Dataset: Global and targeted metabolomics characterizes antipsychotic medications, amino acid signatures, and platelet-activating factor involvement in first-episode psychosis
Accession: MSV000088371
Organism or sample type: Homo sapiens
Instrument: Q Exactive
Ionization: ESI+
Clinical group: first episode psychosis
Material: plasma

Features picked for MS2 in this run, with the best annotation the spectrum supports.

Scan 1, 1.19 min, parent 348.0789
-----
m_z:56.0498; ab:94; label:C3H6N+
m_z:71.0730; ab:30
m_z:86.0964; ab:142
m_z:96.9217; ab:292
m_z:104.1069; ab:447
m_z:198.9742; ab:36
m_z:221.0185; ab:465; label:C10H6FN2OS+
m_z:280.0920; ab:1000
m_z:281.0950; ab:75
-----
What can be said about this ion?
Ion C16H15FN3O3S+; neutral C16H14FN3O3S, RDBE 11; structure open.

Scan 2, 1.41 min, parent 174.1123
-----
m_z:56.0497; ab:292; label:C3H6N+
m_z:56.9651; ab:736
m_z:58.0654; ab:197; label:C3H8N+
m_z:60.0559; ab:172
m_z:70.0652; ab:708; label:C4H8N+
m_z:84.0441; ab:162; label:C4H6NO+ loss of C4H10O2
m_z:100.0756; ab:1000; label:C5H10NO+ loss of C3H6O2
m_z:114.0551; ab:169; label:C5H8NO2+ loss of C3H8O
m_z:116.0707; ab:67; label:C5H10NO2+ loss of C3H6O
m_z:174.1126; ab:436; label:precursor
-----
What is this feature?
Ion C8H16NO3+, likely [M+H]+ of C8H15NO3; structure open.
Structure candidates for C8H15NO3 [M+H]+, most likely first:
ethyl 2-morpholin-4-ylacetate, CCOC(=O)CN1CCOCC1: 0.06
methyl 3-morpholin-4-ylpropanoate, COC(=O)CCN1CCOCC1: 0.05
other: 0.89

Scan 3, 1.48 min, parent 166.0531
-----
m_z:53.0026; ab:43
m_z:56.0498; ab:692; label:C3H6N+
m_z:56.9651; ab:401
m_z:57.0702; ab:62
m_z:74.0237; ab:1000; label:C2H4NO2+ loss of C3H8OS
m_z:75.0264; ab:320
m_z:84.9596; ab:54
m_z:102.0549; ab:155; label:C4H8NO2+ (*CCC(N)C(=O)O)
m_z:149.0268; ab:106; label:C5H9O3S+ loss of NH3
m_z:166.0534; ab:116; label:precursor
-----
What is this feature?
Putatively Methionine sulfoxide (C5H11NO3S, [M+H]+): CS(=O)CCC(N)C(=O)O
